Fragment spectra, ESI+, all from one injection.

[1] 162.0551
[106.0653, 1] C7H8N+ (C2O2 lost)
[107.0493, 1] C7H7O+ (C2HNO lost)
[116.0496, 5] C8H6N+ (CH2O2 lost)
[134.0602, 12] C8H8NO+ (CO lost)
[135.0636, 1]
[144.0446, 6] C9H6NO+ (H2O lost)
[145.0479, 1]
[162.0552, 100] C9H8NO2+ (precursor)
Interpretation: Likely formula C9H7NO2 ([M+H]+, ion C9H8NO2+). Likely class: Quinolines and derivatives. (p = 0.95). Eluted at 30 s.
Chance of each structure for C9H7NO2 [M+H]+: Quinoline-4,8-diol, Oc1ccnc2c(O)cccc12: 0.06; quinoline-2,6-diol, Oc1ccc2nc(O)ccc2c1: 0.05; 1,5-isoquinolinediol, O=c1[nH]ccc2c(O)cccc12: 0.04; 4,6-Dihydroxyquinoline, O=c1cc[nH]c2ccc(O)cc12: 0.04; none of these: 0.81

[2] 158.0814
[70.0655, 30] C4H8N+ (C3H4O3 lost)
[84.0446, 18] C4H6NO+ (C3H6O2 lost)
[98.0601, 46] C5H8NO+ (C2H4O2 lost)
[100.0757, 76] C5H10NO+ (C2H2O2 lost)
[112.0758, 97] C6H10NO+ (CH2O2 lost)
[113.0791, 6]
[116.0707, 7] C5H10NO2+ (C2H2O lost)
[130.0864, 4] C6H12NO2+ (CO lost)
[140.0708, 30] C7H10NO2+ (H2O lost)
[142.1228, 11]
[158.0814, 100] C7H12NO3+ (precursor)
Interpretation: Likely formula C7H11NO3 ([M+H]+, ion C7H12NO3+). (p = 0.76). Eluted at 32 s.
Chance of each structure for C7H11NO3 [M+H]+: N-acetylproline, CC(=O)N1CCCC1C(=O)O: 0.13; none of these: 0.87

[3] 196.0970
[91.0543, 5] C7H7+ benzyl/tropylium
[95.0605, 11]
[112.0871, 6]
[119.0493, 19] C8H7O+ (C2H7NO2 lost)
[136.0759, 100] C8H10NO+ tyrosine immonium
[137.0599, 49] C8H9O2+ (C2H5NO lost)
[137.0792, 9]
[138.0633, 4]
[147.0442, 13] C9H7O2+ (CH7NO lost)
[179.0704, 30] C10H11O3+ (NH3 lost)
[180.0737, 4]
[196.0970, 8] C10H14NO3+ (precursor)
Interpretation: Tyrosine methyl ester, C10H13NO3, [M+H]+, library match (level 2). SMILES COC(=O)C(N)Cc1ccc(O)cc1 Isomers are not excluded. (Organic acids and derivatives > Carboxylic acids and derivatives). Eluted at 40 s.

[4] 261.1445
[56.0501, 4]
[70.0655, 100] C4H8N+
[71.0690, 3]
[72.0811, 4]
[74.0968, 8] C4H12N+
[84.0446, 15] C4H6NO+
[84.0810, 21] C5H10N+
[86.0966, 23] C5H12N+
[95.0604, 4]
[98.0602, 3]
[102.0551, 10] C4H8NO2+
[114.0914, 3]
[116.0708, 8] C5H10NO2+
[121.0649, 3]
[129.1024, 23] C6H13N2O+
[130.0865, 14] C6H12NO2+
[132.1022, 21] C6H14NO2+
[147.1130, 12] C6H15N2O2+
[197.1287, 22] C10H17N2O2+ (CH2O2 + H2O lost)
[243.1343, 15] C11H19N2O4+ (H2O lost)
Interpretation: Likely formula C11H20N2O5 ([M+H]+, ion C11H21N2O5+). Likely class: Carboxylic acids and derivatives. (p = 0.98). Eluted at 42 s.
Chance of each structure for C11H20N2O5 [M+H]+: Glu-Leu, CC(C)CC(NC(=O)C(N)CCC(=O)O)C(=O)O: 0.06; glutamylisoleucine, CCC(C)C(NC(=O)C(N)CCC(=O)O)C(=O)O: 0.05; gamma-Glutamylleucine, CC(C)CC(NC(=O)CCC(N)C(=O)O)C(=O)O: 0.04; none of these: 0.85

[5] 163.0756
[84.0446, 5]
[84.9598, 4]
[85.0286, 3]
[85.0650, 8]
[88.0759, 4]
[91.0544, 4]
[95.0492, 5] C6H7O+ (C4H4O lost)
[105.0337, 100] C7H5O+ (C3H6O lost)
[105.0700, 24] C8H9+ (C2H2O2 lost)
[106.0369, 9]
[116.0707, 11]
[122.0967, 5]
[123.0441, 17] C7H7O2+ (C3H4 lost)
[134.0602, 5]
[144.0446, 17]
[144.1384, 4]
[163.0755, 28] C10H11O2+ (precursor)
Interpretation: Likely formula C10H10O2 ([M+H]+, ion C10H11O2+). (p = 0.92). Eluted at 44 s.
Chance of each structure for C10H10O2 [M+H]+: Allyl benzoate, C=CCOC(=O)c1ccccc1: 0.34; 1-(7-methoxycyclohepta-1,3,4,6-tetraen-1-yl)ethanone, COC1=CC=C=CC=C1C(C)=O: 0.09; Benzoylacetone, CC(=O)CC(=O)c1ccccc1: 0.07; none of these: 0.50

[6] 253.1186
[70.0655, 8] C4H8N+
[82.0653, 6] C5H8N+
[84.0810, 20] C5H10N+
[87.0443, 6] C4H7O2+
[94.0652, 10] C6H8N+
[120.0809, 5] C8H10N+
[140.0344, 41] C6H6NO3+
[146.0602, 15] C9H8NO+
[148.1122, 100] C10H14N+
[158.0967, 14] C11H12N+ (CH5NO4 lost)
[162.0551, 11] C9H8NO2+ (C3H9NO2 lost)
[163.1232, 5] C10H15N2+ (C2H2O4 lost)
[164.0423, 5]
[175.1232, 94] C11H15N2+ (CH2O4 lost)
[176.1071, 6] C11H14NO+ (CH3NO3 lost)
[190.0500, 4] C10H8NO3+ (C2H9NO lost)
[192.1019, 5] C11H14NO2+ (CH3NO2 lost)
[195.1130, 8] C10H15N2O2+ (C2H2O2 lost)
[219.1131, 5]
[236.1289, 6]
[237.1234, 12]
[253.1184, 10] C12H17N2O4+ (precursor)
Interpretation: Best ion formula, uncertain: C12H17N2O4+. (p = 0.81). Eluted at 47 s.

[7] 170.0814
[79.0545, 12] C6H7+ (C2H5NO3 lost)
[81.0701, 10] C6H9+ (C2H3NO3 lost)
[83.0494, 8] C5H7O+ (C3H5NO2 lost)
[88.9528, 4]
[93.0701, 4] C7H9+ (CH3NO3 lost)
[96.0809, 12] C6H10N+ (C2H2O3 lost)
[100.1122, 7]
[106.0653, 4] C7H8N+ (CH2O2 + H2O lost)
[107.0493, 11] C7H7O+ (CH5NO2 lost)
[109.0649, 12] C7H9O+ (CH3NO2 lost)
[110.0602, 71] C6H8NO+ (C2H4O2 lost)
[111.0442, 14] C6H7O2+ (C2H5NO lost)
[111.0634, 4]
[111.0806, 8] C7H11O+ (CHNO2 lost)
[123.0443, 4] C7H7O2+ (CH5NO lost)
[124.0759, 86] C7H10NO+ (CH2O2 lost)
[125.0599, 7] C7H9O2+ (CH3NO lost)
[125.0790, 6]
[134.0603, 6] C8H8NO+ (2 H2O lost)
[141.0548, 6] C7H9O3+ (CH3N lost)
[152.0708, 52] C8H10NO2+ (H2O lost)
[170.0814, 100] C8H12NO3+ (precursor)
Interpretation: Composition C8H12NO3+; not identified further. (p = 0.99). Eluted at 50 s.

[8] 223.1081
[120.0809, 100] C8H10N+ phenylalanine immonium
[121.0842, 8]
[166.0865, 56] C9H12NO2+ (piece *NC(Cc1ccccc1)C(=O)O)
[167.0898, 6]
[177.1024, 20] C10H13N2O+ (CH2O2 lost)
[223.1077, 4] C11H15N2O3+ (precursor)
Interpretation: C11H14N2O3, seen as [M+H]+. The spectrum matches Glycyl-L-phenylalanine, NCC(=O)NC(Cc1ccccc1)C(=O)O (MSI level 2). Belongs to Organic acids and derivatives / Carboxylic acids and derivatives. Eluted at 54 s.

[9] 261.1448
[69.0703, 4]
[84.0446, 28] C4H6NO+
[86.0966, 100] C5H12N+
[87.1000, 6]
[130.0501, 14] C5H8NO3+
[132.1021, 60] C6H14NO2+
[133.1054, 4]
[170.1177, 4] C9H16NO2+ (C2H5NO3 lost)
[198.1127, 14] C10H16NO3+ (CH5NO2 lost)
[244.1183, 12] C11H18NO5+ (NH3 lost)
[261.1449, 13] C11H21N2O5+ (precursor)
Interpretation: gamma-Glutamylleucine, C11H20N2O5, [M+H]+, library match (level 2). SMILES CC(C)CC(N=C(O)CCC(N)C(=O)O)C(=O)O Stereochemistry is not determined. Compound class: Carboxylic acids and derivatives. Eluted at 57 s.

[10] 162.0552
[84.9600, 5]
[105.0337, 32] C7H5O+ (C2H3NO lost)
[116.0707, 4]
[134.0602, 100] C8H8NO+ (CO lost)
[135.0636, 10]
[144.0810, 98]
[145.0843, 14]
[162.0552, 51] C9H8NO2+ (precursor)
Interpretation: Composition C9H8NO2+; not identified further. (p = 1.00). Eluted at 59 s.

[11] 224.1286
[58.0657, 12] C3H8N+
[60.0813, 6] C3H10N+
[79.0545, 11] C6H7+
[87.0443, 5] C4H7O2+
[91.0543, 5] C7H7+
[93.0700, 26] C7H9+
[101.0598, 5] C5H9O2+
[103.0390, 5] C4H7O3+
[105.0701, 11] C8H9+
[115.0543, 7] C9H7+
[119.0494, 6] C8H7O+
[120.0809, 5] C8H10N+
[121.0651, 20] C8H9O+
[134.0602, 57] C8H8NO+ (C4H10O2 lost)
[155.9752, 8]
[161.1075, 9]
[162.0552, 29] C9H8NO2+ (C3H10O lost)
[165.0549, 34] C9H9O3+ (C3H9N lost)
[178.0866, 8] C10H12NO2+ (C2H6O lost)
[200.9727, 6]
[207.1131, 29]
[224.1285, 100] C12H18NO3+ (precursor)
Interpretation: Composition C12H18NO3+; not identified further. (p = 0.99). Eluted at 63 s.

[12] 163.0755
[84.0446, 4]
[84.9599, 5]
[91.0543, 3]
[105.0336, 100] C7H5O+ (C3H6O lost)
[106.0369, 6]
[116.0708, 5]
[123.0443, 5] C7H7O2+ (C3H4 lost)
[163.0755, 28] C10H11O2+ (precursor)
Interpretation: Likely formula C10H10O2 ([M+H]+, ion C10H11O2+). (p = 1.00). Eluted at 66 s.
Chance of each structure for C10H10O2 [M+H]+: Allyl benzoate, C=CCOC(=O)c1ccccc1: 0.25; Benzoylacetone, CC(=O)CC(=O)c1ccccc1: 0.17; 3-methyl-2,4-benzodioxepine, CC1OC=c2ccccc2=CO1: 0.11; none of these: 0.47

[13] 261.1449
[84.0446, 35] C4H6NO+
[86.0602, 3] C4H8NO+
[86.0966, 100] C5H12N+
[87.0999, 5]
[130.0501, 15] C5H8NO3+
[131.0857, 4]
[132.1021, 69] C6H14NO2+
[133.1053, 5]
[142.0501, 4] C6H8NO3+
[198.1126, 14] C10H16NO3+ (CH5NO2 lost)
[244.1183, 14] C11H18NO5+ (NH3 lost)
[261.1448, 15] C11H21N2O5+ (precursor)
Interpretation: [M+H]+, C11H20N2O5, C(CC(C)C)(N=C(O)CCC(N)C(=O)O)C(=O)O, gamma-Glutamylleucine [level 2] No standard was run, so an isomer is possible. Class: Carboxylic acids and derivatives. Eluted at 67 s.

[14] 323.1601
[70.0655, 15] C4H8N+
[74.0603, 10] C3H8NO+
[81.0338, 14] C5H5O+
[84.0810, 13] C5H10N+
[86.0602, 13] C4H8NO+
[86.0966, 8] C5H12N+
[99.0441, 10] C5H7O2+
[113.0712, 11] C5H9N2O+
[116.0709, 9] C5H10NO2+
[120.0809, 28] C8H10N+
[131.0816, 19] C5H11N2O2+
[144.0810, 100] C10H10N+
[145.0842, 10]
[159.0764, 13] C6H11N2O3+
[162.0551, 62] C9H8NO2+
[166.0865, 27] C9H12NO2+
[185.1075, 13] C12H13N2+
[190.0502, 9] C10H8NO3+
[276.1233, 15] C15H18NO4+ (CH5NO lost)
[288.1239, 12] C16H18NO4+ (H2O + NH3 lost)
[305.1496, 16] C16H21N2O4+ (H2O lost)
[323.1606, 14] C16H23N2O5+ (precursor)
Interpretation: Likely formula C16H22N2O5 ([M+H]+, ion C16H23N2O5+). (p = 0.92). Eluted at 73 s.

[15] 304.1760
[60.0813, 23] C3H10N+
[69.0703, 20] C5H9+
[85.0286, 94] C4H5O2+
[86.0966, 15] C5H12N+
[97.0650, 10] C6H9O+
[100.0758, 18] C5H10NO+
[110.0715, 29]
[115.0755, 25] C6H11O2+
[125.0600, 25] C7H9O2+
[128.0709, 10] C6H10NO2+
[143.0705, 37] C7H11O3+
[144.1021, 12] C7H14NO2+
[146.0814, 12] C6H12NO3+
[156.0771, 25]
[161.0812, 13] C7H13O4+
[162.0551, 26] C9H8NO2+
[199.0966, 19] C10H15O4+
[227.0917, 17] C11H15O5+ (C3H11NO lost)
[242.0122, 34]
[245.1025, 17] C11H17O6+ (C3H9N lost)
[285.1238, 17]
[304.1763, 100] C14H26NO6+ (precursor)
Interpretation: [M+H]+ of CAR 7:1;O2, C14H25NO6 (rule-based lipid annotation). Only the carbons, unsaturation and extra oxygens of the chain are known. Eluted at 75 s.

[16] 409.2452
[70.0655, 100] C4H8N+
[71.0689, 5]
[72.0811, 5] C4H10N+
[84.0809, 3]
[86.0967, 4]
[98.0602, 58] C5H8NO+
[126.0551, 44] C6H8NO2+
[127.0584, 4]
[136.0758, 4]
[167.1182, 11] C9H15N2O+
[195.1130, 18] C10H15N2O2+
[215.1394, 75] C10H19N2O3+
[216.1431, 7]
[312.1921, 52] C15H26N3O4+ (C5H7NO lost)
[313.1955, 7]
[409.2450, 29] C20H33N4O5+ (precursor)
Interpretation: Likely formula C20H32N4O5 ([M+H]+, ion C20H33N4O5+). Likely class: Polypeptides. (p = 1.00). Eluted at 78 s.
Chance of each structure for C20H32N4O5 [M+H]+: CC(C)C(NC(=O)C1CCCN1C(=O)C1CCCN1C(=O)C1CCCN1)C(=O)O (in silico): 0.22; none of these: 0.78

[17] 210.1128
[69.0703, 6] C5H9+
[70.0655, 7] C4H8N+
[72.0812, 45] C4H10N+
[96.0445, 58] C5H6NO+
[105.0337, 44] C7H5O+
[108.0446, 6] C6H6NO+
[120.0810, 11] C8H10N+ (C3H6O3 lost)
[122.0238, 7] C6H4NO2+ (C5H12O lost)
[122.0966, 52] C8H12N+ (C3H4O3 lost)
[125.0712, 13]
[133.1015, 5]
[139.1233, 12]
[140.0345, 7] C6H6NO3+ (C5H10 lost)
[148.0759, 6] C9H10NO+ (C2H6O2 lost)
[149.0600, 100] C9H9O2+ (C2H7NO lost)
[150.0632, 5]
[150.0916, 19] C9H12NO+ (C2H4O2 lost)
[152.0344, 17] C7H6NO3+ (C4H10 lost)
[167.1181, 11]
[192.1019, 6] C11H14NO2+ (H2O lost)
[194.0814, 16] C10H12NO3+ (CH4 lost)
[210.1127, 84] C11H16NO3+ (precursor)
Interpretation: Composition C11H16NO3+; not identified further. (p = 0.92). Eluted at 82 s.

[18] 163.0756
[61.0112, 19]
[75.0266, 15]
[84.9599, 4]
[95.0493, 3]
[97.0286, 6] C5H5O2+ (C5H6 lost)
[100.0758, 4]
[103.0543, 9] C8H7+ (C2H4O2 lost)
[105.0337, 100] C7H5O+ (C3H6O lost)
[106.0371, 9]
[116.0709, 6]
[121.0650, 20] C8H9O+ (C2H2O lost)
[135.0806, 5] C9H11O+ (CO lost)
[137.0598, 3]
[145.0844, 25]
[146.0605, 9]
[163.0757, 32] C10H11O2+ (precursor)
Interpretation: Composition C10H11O2+; not identified further. Possibly formed in the source. (p = 1.00). Eluted at 86 s.

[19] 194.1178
[58.0657, 11] C3H8N+
[73.0287, 5] C3H5O2+
[89.0599, 5]
[105.0701, 100] C8H9+ (C3H7NO2 lost)
[106.0734, 8]
[107.0492, 3]
[133.1014, 3]
[134.0964, 9] C9H12N+ (C2H4O2 lost)
[135.0442, 37] C8H7O2+ (C3H9N lost)
[136.0395, 9] C7H6NO2+ (C4H10 lost)
[136.0477, 4]
[148.0396, 3]
[150.0915, 4]
[154.0500, 8]
[194.1178, 87] C11H16NO2+ (precursor)
Interpretation: Composition C11H16NO2+; not identified further. (p = 1.00). Eluted at 88 s.

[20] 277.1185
[55.0548, 23] C4H7+
[74.0604, 20] C3H8NO+
[84.0445, 12] C4H6NO+
[86.0966, 31] C5H12N+
[101.0599, 24] C5H9O2+
[111.0442, 25] C6H7O2+
[130.0655, 13] C9H8N+
[146.0602, 23] C9H8NO+
[149.0235, 11] C8H5O3+
[158.0967, 13] C11H12N+
[162.0550, 17] C9H8NO2+
[168.0811, 21] C12H10N+
[176.1073, 57] C11H14NO+
[186.0916, 100] C12H12NO+ (C2H5NO3 lost)
[187.0950, 17]
[188.0345, 21] C10H6NO3+ (C4H11NO lost)
[188.0708, 36] C11H10NO2+ (C3H7NO2 lost)
[195.0919, 16] C13H11N2+ (CH6O4 lost)
[241.0973, 21] C14H13N2O2+ (2 H2O lost)
[242.0815, 22] C14H12NO3+ (H2O + NH3 lost)
[259.1091, 14]
[277.1186, 42] C14H17N2O4+ (precursor)
Interpretation: Likely formula C14H16N2O4 ([M+H]+, ion C14H17N2O4+). (p = 0.89). Eluted at 92 s.

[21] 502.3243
[70.0656, 8] C4H8N+
[72.0811, 10] C4H10N+
[73.0941, 5]
[84.0809, 24] C5H10N+
[86.0966, 100] C5H12N+
[87.0999, 6]
[102.0551, 12] C4H8NO2+
[114.9904, 5]
[129.1023, 45] C6H13N2O+
[130.0495, 5] C5H8NO3+
[130.0865, 33] C6H12NO2+
[147.1130, 52] C6H15N2O2+
[148.1164, 6]
[197.1281, 9] C10H17N2O2+
[215.1394, 35] C10H19N2O3+
[243.1340, 26] C11H19N2O4+
[244.1376, 9]
[260.1969, 28] C12H26N3O3+
[420.1759, 5]
[438.9848, 5]
[441.4074, 5]
[502.3242, 10] C23H44N5O7+ (precursor)
Interpretation: Likely formula C23H43N5O7 ([M+H]+, ion C23H44N5O7+). Likely class: Polypeptides. (p = 0.98). Eluted at 92 s.

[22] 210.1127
[69.0703, 4] C5H9+
[73.0287, 3] C3H5O2+
[73.0652, 2] C4H9O+
[96.0445, 34] C5H6NO+
[97.0479, 2]
[97.0647, 1]
[105.0336, 11] C7H5O+
[149.0600, 17] C9H9O2+ (C2H7NO lost)
[165.0548, 4] C9H9O3+ (C2H7N lost)
[193.0972, 1]
[210.1127, 100] C11H16NO3+ (precursor)
Interpretation: Composition C11H16NO3+; not identified further. (p = 0.96). Eluted at 93 s.

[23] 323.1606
[70.0655, 3]
[74.0604, 4] C3H8NO+
[86.0966, 3]
[120.0809, 3]
[144.0810, 100] C10H10N+
[145.0843, 10]
[151.1231, 5] C9H15N2+
[156.0810, 4]
[166.0864, 4]
[173.1075, 22] C11H13N2+
[174.0763, 8] C7H12NO4+
[185.1076, 5] C12H13N2+
[186.0917, 5] C12H12NO+
[258.1128, 3]
[276.1233, 6] C15H18NO4+ (CH5NO lost)
[278.2230, 5]
[288.1230, 5] C16H18NO4+ (H2O + NH3 lost)
[305.1497, 7] C16H21N2O4+ (H2O lost)
[306.1342, 4] C16H20NO5+ (NH3 lost)
[323.1607, 18] C16H23N2O5+ (precursor)
Interpretation: Likely formula C16H22N2O5 ([M+H]+, ion C16H23N2O5+). (p = 1.00). Eluted at 95 s.
Chance of each structure for C16H22N2O5 [M+H]+: NCCc1cn(C2OC(CO)C(O)C(O)C2O)c2ccccc12: 0.07; OCC1OC(NCCc2c[nH]c3ccccc23)C(O)C(O)C1O (in silico): 0.04; none of these: 0.89

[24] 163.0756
[84.9599, 5]
[105.0337, 100] C7H5O+ (C3H6O lost)
[106.0370, 6]
[116.0707, 5]
[147.0443, 9] C9H7O2+ (CH4 lost)
[163.0755, 24] C10H11O2+ (precursor)
Interpretation: Composition C10H11O2+; not identified further. (p = 1.00). Eluted at 97 s.

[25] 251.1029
[70.0656, 13] C4H8N+
[72.0812, 9] C4H10N+
[84.0810, 13] C5H10N+
[86.0966, 60]
[87.0442, 7] C4H7O2+
[101.0599, 11] C5H9O2+
[121.0650, 11] C8H9O+
[123.0441, 10] C7H7O2+
[130.0865, 11] C6H12NO2+
[149.0594, 9] C9H9O2+
[150.0554, 6] C8H8NO2+
[162.0552, 7] C9H8NO2+ (C3H7NO2 lost)
[163.0868, 7] C9H11N2O+ (C3H4O3 lost)
[177.1025, 9] C10H13N2O+ (C2H2O3 lost)
[193.1337, 8]
[197.1172, 6]
[204.1230, 7]
[205.0975, 23] C11H13N2O2+ (CH2O2 lost)
[207.0767, 41] C10H11N2O3+ (C2H4O lost)
[233.0925, 100] C12H13N2O3+ (H2O lost)
[234.0959, 9]
[251.1029, 95] C12H15N2O4+ (precursor)
Interpretation: Composition C12H15N2O4+; not identified further. (p = 0.96). Eluted at 97 s.

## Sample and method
Species: Mus musculus
MS platform: Q Exactive
Preparation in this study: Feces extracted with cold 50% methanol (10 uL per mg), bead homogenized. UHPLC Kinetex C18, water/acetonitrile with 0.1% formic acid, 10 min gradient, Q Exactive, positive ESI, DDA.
Sample metadata: method: C18 positive mode DDA Q Exactive; material: feces
Study: Maternal Infant Mouse Antibiotics
